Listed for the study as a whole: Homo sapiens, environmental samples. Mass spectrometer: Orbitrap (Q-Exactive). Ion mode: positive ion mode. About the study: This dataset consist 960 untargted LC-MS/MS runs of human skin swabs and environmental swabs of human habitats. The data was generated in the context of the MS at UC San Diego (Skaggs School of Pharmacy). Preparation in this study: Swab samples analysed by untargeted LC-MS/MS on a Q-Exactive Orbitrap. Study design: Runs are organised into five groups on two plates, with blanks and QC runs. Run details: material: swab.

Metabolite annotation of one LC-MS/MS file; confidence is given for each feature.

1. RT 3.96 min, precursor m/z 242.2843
81.0711 5
95.0868 6
100.1127 11 C6H14N+
142.1590 102 C9H20N+
143.1626 10
184.2058 21 C12H26N+ loss of C4H10
186.2217 56 C12H28N+ loss of C4H8
187.2280 9
226.1802 20
242.2841 999 C16H36N+ precursor
Tetrabutylammonium, CCCC[N+](CCCC)(CCCC)CCCC; C16H36N, [M]+. No standard was run. Class: Organonitrogen compounds. Confidence 0.95.
Structure candidates for C16H36N [M]+, most likely first: Tetrabutylammonium, CCCC[N+](CCCC)(CCCC)CCCC (0.95) | other (0.05)

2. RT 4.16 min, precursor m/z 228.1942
81.0705 433 C6H9+
83.0861 422 C6H11+
95.0860 999 C7H11+
97.1016 266 C7H13+
109.1015 688 C8H13+
119.0857 158 C9H11+
133.1030 225
175.1480 679 C13H19+ loss of 2 H2O + NH3
193.1587 255 C13H21O+ loss of H2O + NH3
228.1975 177 C13H26NO2+ precursor
The ion is C13H26NO2+. Class: Fatty Acyls. Confidence 1.00.

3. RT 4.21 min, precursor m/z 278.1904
84.0813 70 C5H10N+
91.0548 297 C7H7+
105.0703 245 C8H9+
117.0702 227 C9H9+
155.0856 71 C12H11+
191.0856 124 C15H11+ loss of C5H13N
218.1090 66 C17H14+•
233.1324 390 C18H17+ loss of C2H7N
234.1358 91
278.1902 999 C20H24N+ precursor
The ion is C20H24N+. Class: Dibenzocycloheptenes. Confidence 1.00.

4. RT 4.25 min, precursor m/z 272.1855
109.1016 69 C8H13+
139.0754 49 C8H11O2+
149.1326 37
151.1482 48 C11H19+
167.1433 33
193.1589 33
195.1380 999 C12H19O2+ loss of C2H7NO2
196.1414 152
255.1590 573 C14H23O4+ loss of NH3
256.1624 133
The ion is C14H26NO4+. Confidence 1.00.

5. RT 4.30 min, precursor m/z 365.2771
126.0526 536 C4H9NNaO2+
206.9307 59
224.9431 164
240.2359 213
262.2148 437 C15H29NNaO+
263.2202 51
307.2715 557 C17H36N2NaO+ loss of C2H2O2
308.2792 80
318.9301 46
365.2775 999 C19H38N2NaO3+ precursor
Lauramidopropyl betaine, CCCCCCCCCCCC(=O)NCCC[N+](C)(C)CC(=O)[O-] or a close isomer (C19H38N2O3, [M+Na]+). This ion alone may not settle the call. Confidence 0.91.

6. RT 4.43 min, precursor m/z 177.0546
91.0547 26
119.0494 89 C8H7O+ loss of C2H2O2
121.0286 40
149.0233 999 C8H5O3+ loss of C2H4
150.0266 111
The ion is C10H9O3+. Confidence 0.96.

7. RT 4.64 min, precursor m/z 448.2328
81.0341 40 C5H5O+
111.0444 25
129.0547 30
133.0649 999 C9H9O+
134.0681 106
151.0753 44 C9H11O2+
279.1226 73 C15H19O5+
297.1330 276 C15H21O6+
298.1362 56
Likely formula C24H30O7 ([M+NH4]+, ion C24H34NO7+). Class: Benzene and substituted derivatives. Confidence 0.91.

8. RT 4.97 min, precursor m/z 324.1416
81.0713 207
95.0869 76
115.0394 149 C5H7O3+
123.1170 554 C9H15+
155.0315 999 C5H8NaO4+
156.0366 69
277.1408 811
278.1492 145
279.1227 40
324.1413 438 C14H23NNaO6+ precursor
Likely formula C14H23NO6 ([M+Na]+, ion C14H23NNaO6+). Class: Fatty Acyls. Confidence 0.97.

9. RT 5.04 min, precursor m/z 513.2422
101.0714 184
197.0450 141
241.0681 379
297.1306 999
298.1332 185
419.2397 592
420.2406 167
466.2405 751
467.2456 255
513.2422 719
Unassigned.

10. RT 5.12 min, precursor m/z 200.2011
83.0863 31 C6H11+
88.0763 135 C4H10NO+
97.1027 14
100.0771 17
102.0918 85 C5H12NO+ loss of C7H14
114.0564 13
116.1073 24 C6H14NO+ loss of C6H12
128.9511 24
146.9634 13
200.2009 999 C12H26NO+ precursor
Likely formula C12H25NO ([M+H]+, ion C12H26NO+). Confidence 0.99.
Structure candidates for C12H25NO [M+H]+, most likely first: N,N-Dimethyldecanamide, CCCCCCCCCC(=O)N(C)C (0.30) | Dodecanamide, CCCCCCCCCCCC(N)=O (0.10) | other (0.60)

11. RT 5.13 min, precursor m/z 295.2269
81.0706 235 C6H9+
90.9773 207
93.0705 169 C7H9+
95.0870 252
107.0871 175
133.0648 368 C9H9O+
135.1185 158
249.2215 239 C17H29O+ loss of CH2O2
277.2161 999 C18H29O2+ loss of H2O
278.2196 247
The ion is C18H31O3+. Confidence 1.00.

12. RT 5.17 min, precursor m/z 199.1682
81.0705 243 C6H9+
83.0861 847 C6H11+
95.0861 232 C7H11+
97.1017 999 C7H13+
107.0859 321 C8H11+ loss of C4H12O2
111.1172 239 C8H15+ loss of C4H8O2
121.1014 239 C9H13+ loss of C3H10O2
125.0963 201 C8H13O+ loss of C4H10O
163.1481 598 C12H19+ loss of 2 H2O
181.1586 535 C12H21O+ loss of H2O
Likely formula C12H22O2 ([M+H]+, ion C12H23O2+). Confidence 0.81.

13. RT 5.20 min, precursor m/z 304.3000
91.0547 468 C7H7+
92.0581 35
109.1018 12
153.0547 11
212.2372 281 C14H30N+ loss of C7H8
213.2408 49
217.1584 11
259.2059 11
287.2001 31
304.2996 999 C21H38N+ precursor
Benzododecinium, CCCCCCCCCCCC[N+](C)(C)Cc1ccccc1 or a close isomer (C21H38N, [M]+). Confidence 0.95.
Structure candidates for C21H38N [M]+, most likely first: Benzododecinium, CCCCCCCCCCCC[N+](C)(C)Cc1ccccc1 (0.95) | other (0.05)

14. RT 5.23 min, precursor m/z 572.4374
85.1019 207 C6H13+
87.0456 83
89.0602 999 C4H9O2+
90.0642 73
117.0923 68 C6H13O2+
119.0857 446 C9H11+
133.0860 579 C6H13O3+
177.1120 180 C8H17O4+
229.2196 83
555.4190 39
Likely formula C28H58O10 ([M+NH4]+, ion C28H62NO10+). Class: Organooxygen compounds. Confidence 0.95.
Structure candidates for C28H58O10 [M+NH4]+, most likely first: CCCCCCCCCCOCCOCCOCCOCCOCCOCCOCCOCCOCCO (0.53) | CC(C)CCCCCCCOCCOCCOCCOCCOCCOCCOCCOCCOCCO (0.04) | other (0.43)

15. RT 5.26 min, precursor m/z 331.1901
123.0442 106 C7H7O2+
149.0597 162 C9H9O2+
153.0910 912 C9H13O2+
154.0963 95
179.1066 999 C11H15O2+
180.1101 156
259.2097 62
285.1844 182 C19H25O2+ loss of CH2O2
287.2010 128 C19H27O2+ loss of CO2
331.1947 231 C20H27O4+ precursor
The ion is C20H27O4+. Confidence 0.99.

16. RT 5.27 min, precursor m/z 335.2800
85.1017 264 C6H13+
89.0603 999
95.0869 88
109.1028 89
133.0649 195
133.0859 390
151.0987 100
177.1144 74
195.1234 201 C8H19O5+
289.2198 93
Likely formula C18H38O5 ([M+H]+, ion C18H39O5+). Class: Organooxygen compounds. Confidence 0.95.
Structure candidates for C18H38O5 [M+H]+, most likely first: 2-[2-[2-(2-decoxyethoxy)ethoxy]ethoxy]ethanol, CCCCCCCCCCOCCOCCOCCOCCO (0.30) | 2-[2-[2-[2-(3-methylnonoxy)ethoxy]ethoxy]ethoxy]ethanol, CCCCCCC(C)CCOCCOCCOCCOCCO (0.07) | 2-[2-[2-[2-(8-methylnonoxy)ethoxy]ethoxy]ethoxy]ethanol, CC(C)CCCCCCCOCCOCCOCCOCCO (0.06) | 2-[2-[2-[2-(7-methylnonoxy)ethoxy]ethoxy]ethoxy]ethanol, CCC(C)CCCCCCOCCOCCOCCOCCO (0.03) | other (0.54)

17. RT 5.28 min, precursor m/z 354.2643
109.1015 183 C8H13+
165.0914 196 C10H13O2+
182.1176 920 C10H16NO2+
183.1041 193 C13H13N+•
200.1281 999 C10H18NO3+
224.1282 347 C12H18NO3+
242.1385 396 C12H20NO4+
312.2531 814 C18H34NO3+ loss of C2H2O
313.2574 201
354.2639 397 C20H36NO4+ precursor
The ion is C20H36NO4+. Confidence 1.00.

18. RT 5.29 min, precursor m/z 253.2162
81.0705 867 C6H9+
83.0861 626 C6H11+
85.1017 385 C6H13+
95.0860 999 C7H11+
97.1016 496 C7H13+
99.0809 456 C6H11O+
109.1015 711 C8H13+
121.1014 432 C9H13+
123.1170 386 C9H15+
135.1169 330 C10H15+
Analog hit: FA 20:2 | [M+H]+ | delta -56.0626 | -C4H8. That gives C16H28O2 ([M+H]+). Suggests C4H8 fewer (shorter chain). The scaffold is a hypothesis.

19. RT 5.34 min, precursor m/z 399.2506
83.0861 234 C6H11+
98.9846 143 H4O4P+
101.0965 337 C6H13O+
124.9999 63 C2H6O4P+
143.0105 141 C2H8O5P+
199.0730 999 C6H16O5P+
200.0794 79
299.1616 397 C12H28O6P+
300.1655 67
399.2504 55 C18H40O7P+ precursor
Level 3: C18H39O7P | [M+H]+ | Tri(butoxyethyl)phosphate or isomer | CCCCOCCOP(=O)(OCCOCCCC)OCCOCCCC

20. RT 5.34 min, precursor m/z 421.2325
141.0902 20
146.9818 342 C2H5NaO4P+
203.0443 59 C6H13NaO4P+
221.0549 146 C6H15NaO5P+
222.0604 15
321.1085 15 C11H23NaO7P+
321.1434 315 C12H27NaO6P+
322.1479 48
341.2729 19
421.2324 999 C18H39NaO7P+ precursor
Likely formula C18H39O7P ([M+Na]+, ion C18H39NaO7P+). Class: Organic phosphoric acids and derivatives. Confidence 1.00.
Structure candidates for C18H39O7P [M+Na]+, most likely first: Tri(butoxyethyl)phosphate, CCCCOCCOP(=O)(OCCOCCCC)OCCOCCCC (0.17) | other (0.83)

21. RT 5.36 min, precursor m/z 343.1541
105.0339 715 C7H5O+
106.0372 61
163.0753 999 C10H11O2+
164.0787 130
The ion is C20H23O5+. Confidence 1.00.

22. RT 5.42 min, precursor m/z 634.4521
85.1018 223 C6H13+ (piece *CCCCCC)
87.0446 177 C4H7O2+
89.0602 999 C4H9O2+ (piece *CCOCCO)
121.0650 225 C8H9O+
133.0860 736 C6H13O3+ (piece *CCOCCOCCO)
165.0909 120 C10H13O2+
177.1121 217 C8H17O4+ (piece *CCOCCOCCOCCO)
247.2054 221 C17H27O+ (piece *CCOc1ccc(CCCCCCCCC)cc1)
291.2317 330 C19H31O2+ (piece *CCOCCOc1ccc(CCCCCCCCC)cc1)
617.4250 118 C33H61O10+ loss of NH3
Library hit: Nonoxynol-9; C33H60O10; [M+NH4]+; C(COCCOc1ccc(CCCCCCCCC)cc1)OCCOCCOCCOCCOCCOCCOCCO. Compound class: Benzenoids / Phenol ethers.

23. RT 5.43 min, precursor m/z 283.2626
81.0705 778 C6H9+
83.0861 999 C6H11+
85.1017 621 C6H13+
95.0860 935 C7H11+
97.1016 952 C7H13+
109.1015 520 C8H13+
121.1014 755 C9H13+
135.1169 803 C10H15+
149.1325 670 C11H17+
247.2419 751 C18H31+ loss of 2 H2O
The ion is C18H35O2+. Confidence 1.00.

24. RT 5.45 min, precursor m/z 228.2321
81.0705 26 C6H9+
83.0870 48
88.0763 100 C4H10NO+
95.0859 37 C7H11+
97.1026 34
102.0918 50 C5H12NO+
109.1016 31 C8H13+
116.1084 17
148.0888 18
228.2321 999 C14H30NO+ precursor
Likely formula C14H29NO ([M+H]+, ion C14H30NO+). Confidence 0.96.
Structure candidates for C14H29NO [M+H]+, most likely first: Tetradecanamide, CCCCCCCCCCCCCC(N)=O (0.23) | other (0.77)

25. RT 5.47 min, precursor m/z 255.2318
81.0705 879 C6H9+
83.0861 999 C6H11+
95.0860 948 C7H11+
97.1016 941 C7H13+
109.1015 598 C8H13+
121.1014 626 C9H13+
135.1168 839 C10H15+
149.1325 677
173.1325 785
219.2107 956 C16H27+ loss of 2 H2O
The ion is C16H31O2+. Class: Fatty Acyls. Confidence 1.00.

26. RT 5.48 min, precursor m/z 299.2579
81.0705 792 C6H9+
83.0861 946 C6H11+
95.0860 992 C7H11+
97.1016 999 C7H13+
99.0809 471 C6H11O+
109.1015 752 C8H13+
111.1171 479 C8H15+
123.1170 384 C9H15+
133.1012 350 C10H13+
299.2577 619 C18H35O3+ precursor
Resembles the [M+H]+ spectrum of FA 18:2 (m/z 281.2475); the precursor differs by +H2O. Ion formula C18H35O3+. Suggests water added: a hydrated form, or a less dehydrated ion of the same compound. The link is tentative.

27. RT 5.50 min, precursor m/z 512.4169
85.1027 33
89.0603 999 C4H9O2+
90.0635 51
133.0861 707 C6H13O3+
134.0897 57
177.1122 213 C8H17O4+
239.1489 53 C10H23O6+
283.1794 40
327.2013 420 C14H31O8+
328.2050 72
Likely formula C26H54O8 ([M+NH4]+, ion C26H58NO8+). Class: Organooxygen compounds. Confidence 0.95.
Structure candidates for C26H54O8 [M+NH4]+, most likely first: Dodecylheptaglycol, CCCCCCCCCCCCOCCOCCOCCOCCOCCOCCOCCO (0.30) | CCCCCCCCCCC(C)OCCOCCOCCOCCOCCOCCOCCO (in silico) (0.05) | other (0.65)

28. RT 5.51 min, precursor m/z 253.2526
81.0705 799 C6H9+
83.0861 720 C6H11+
95.0860 999 C7H11+
97.1016 662 C7H13+
109.1015 639 C8H13+
121.1013 360 C9H13+
123.1170 436 C9H15+
135.1169 426 C10H15+
149.1345 345
219.2107 447 C16H27+ loss of CH6O
The ion is C17H33O+. Confidence 1.00.
Structure candidates, most likely first: Methyl hexadecanoate, CCCCCCCCCCCCCCCC(=O)OC as [M+H-H2O]+ (0.06) | FA 17:0, CCCCCCCCCCCCCCCCC(=O)O as [M+H-H2O]+ (0.06) | heptadec-10-en-2-one, CCCCCCC=CCCCCCCCC(C)=O as [M+H]+ (0.05) | 4-hydroxyheptadecan-6-one, CCCCCCCCCCCC(=O)CC(O)CCC as [M+H-H2O]+ (0.04) | other (0.79)

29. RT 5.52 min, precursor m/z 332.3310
85.0654 38
91.0547 454 C7H7+
92.0592 34
109.1026 16
149.0617 54
231.1415 20
240.2683 243 C16H34N+ loss of C7H8
241.2722 53
287.2039 27
332.3309 999 C23H42N+ precursor
The ion is C23H42N+. Class: Benzene and substituted derivatives. Confidence 1.00.

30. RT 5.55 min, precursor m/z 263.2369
81.0705 616 C6H9+
95.0860 769 C7H11+
109.1015 539 C8H13+
121.1014 291 C9H13+
123.1170 287 C9H15+
133.1012 273 C10H13+
135.1169 296 C10H15+
149.1326 247 C11H17+
245.2262 611 C18H29+ loss of H2O
263.2366 999 C18H31O+ precursor
The ion is C18H31O+. Class: Fatty Acyls. Confidence 1.00.

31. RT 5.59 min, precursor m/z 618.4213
85.1017 360 C6H13+
87.0446 249 C4H7O2+
89.0603 999 C4H9O2+
121.0650 427 C8H9O+
133.0860 716 C6H13O3+
165.0910 362 C10H13O2+
177.1122 246 C8H17O4+
247.2055 408 C17H27O+
291.2319 556 C19H31O2+
618.4213 566 C32H60NO10+ precursor
Likely formula C32H56O10 ([M+NH4]+, ion C32H60NO10+). Confidence 0.98.
Structure candidates for C32H56O10 [M+NH4]+, most likely first: CCCCCCCCCc1ccc(OCCOCCOCCOCCOCCOCCOCCOCCC(=O)O)cc1 (0.30) | CCCCCCCCCc1ccc(OCCOCCOCCOCCOCCOCCOCCOCC(=O)OC)cc1 (0.03) | other (0.67)

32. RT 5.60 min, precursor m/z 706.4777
85.1025 363
87.0455 429
89.0602 999 C4H9O2+
117.0914 494 C6H13O2+
121.0665 252
133.0862 830 C6H13O3+
205.1107 226 C12H15NO2+•
247.2058 416 C17H27O+
291.2322 455 C19H31O2+
706.4735 605 C36H68NO12+ precursor
The ion is C36H68NO12+. Confidence 0.93.

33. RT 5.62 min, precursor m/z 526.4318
87.0447 32
89.0603 999
90.0636 44
133.0861 802
134.0892 59
177.1122 208
239.1485 34
283.1737 33
327.2012 459 C14H31O8+
328.2044 86
Likely formula C27H56O8 ([M+NH4]+, ion C27H60NO8+). Class: Organooxygen compounds. Confidence 0.99.
Structure candidates for C27H56O8 [M+NH4]+, most likely first: CCCCCCCCCCCCCOCCOCCOCCOCCOCCOCCOCCO (0.19) | CCCCCCCCCCCC(C)OCCOCCOCCOCCOCCOCCOCCO (in silico) (0.10) | other (0.71)

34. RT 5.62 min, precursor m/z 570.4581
85.1018 45 C6H13+
87.0447 70 C4H7O2+
89.0603 999 C4H9O2+
90.0646 49
133.0861 764 C6H13O3+
134.0894 49
177.1122 207 C8H17O4+
283.1752 36
371.2275 307 C16H35O9+
372.2316 71
Likely formula C29H60O9 ([M+NH4]+, ion C29H64NO9+). Class: Organooxygen compounds. Confidence 0.96.
Structure candidates for C29H60O9 [M+NH4]+, most likely first: CCCCCCCCCCCC(C)OCCOCCOCCOCCOCCOCCOCCOCCO (0.26) | CCCCCCCCCCCCCOCCOCCOCCOCCOCCOCCOCCOCCO (0.14) | CCCCCCCCCCC(CC)OCCOCCOCCOCCOCCOCCOCCOCCO (in silico) (0.04) | CCCCCCC(CCCCCC)OCCOCCOCCOCCOCCOCCOCCOCCO (in silico) (0.03) | other (0.53)

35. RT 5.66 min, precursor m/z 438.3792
85.1019 65 C6H13+
89.0602 999
90.0645 47
133.0860 688
134.0894 54
151.0964 62 C6H15O4+
177.1122 97
239.1487 682 C10H23O6+
240.1524 92
421.3525 89 C23H49O6+ loss of NH3
Likely formula C23H48O6 ([M+NH4]+, ion C23H52NO6+). Class: Organooxygen compounds. Confidence 0.94.
Structure candidates for C23H48O6 [M+NH4]+, most likely first: 2-[2-[2-[2-(2-tridecoxyethoxy)ethoxy]ethoxy]ethoxy]ethanol, CCCCCCCCCCCCCOCCOCCOCCOCCOCCO (0.22) | CCCCCCCCCCCC(C)OCCOCCOCCOCCOCCO (in silico) (0.05) | other (0.73)

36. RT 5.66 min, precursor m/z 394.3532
85.1017 73 C6H13+
89.0603 949
107.0718 96
133.0860 490
151.0967 80 C6H15O4+
177.1148 99
195.1227 999 C8H19O5+
196.1290 99
349.2348 146
377.3275 110 C21H45O5+ loss of NH3
Likely formula C21H44O5 ([M+NH4]+, ion C21H48NO5+). Class: Organooxygen compounds. Confidence 0.96.
Structure candidates for C21H44O5 [M+NH4]+, most likely first: 2-[2-[2-(2-tridecoxyethoxy)ethoxy]ethoxy]ethanol, CCCCCCCCCCCCCOCCOCCOCCOCCO (0.13) | 2-[2-[2-(2-tridecan-7-yloxyethoxy)ethoxy]ethoxy]ethanol, CCCCCCC(CCCCCC)OCCOCCOCCOCCO (0.06) | CCCCCCCCCCCC(C)OCCOCCOCCOCCO (in silico) (0.04) | other (0.77)

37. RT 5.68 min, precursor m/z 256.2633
81.0704 13 C6H9+
83.0861 18 C6H11+
85.1026 11
88.0762 103 C4H10NO+
95.0870 11
97.1016 12 C7H13+
102.0918 63 C5H12NO+
109.1018 9 C8H13+
116.1073 23 C6H14NO+
256.2634 999 C16H34NO+ precursor
The ion is C16H34NO+. Class: Fatty Acyls. Confidence 1.00.

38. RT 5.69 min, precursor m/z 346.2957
83.0861 321 C6H11+
85.1018 336 C6H13+
95.0870 392
121.1015 302 C9H13+
135.1169 354 C10H15+
149.1331 305 C11H17+
179.9965 317
247.2423 783 C18H31+ loss of CH9NO4
265.2522 999 C18H33O+ loss of CH7NO3
283.2634 558 C18H35O2+ loss of CH5NO2
The ion is C19H40NO4+. Confidence 0.98.
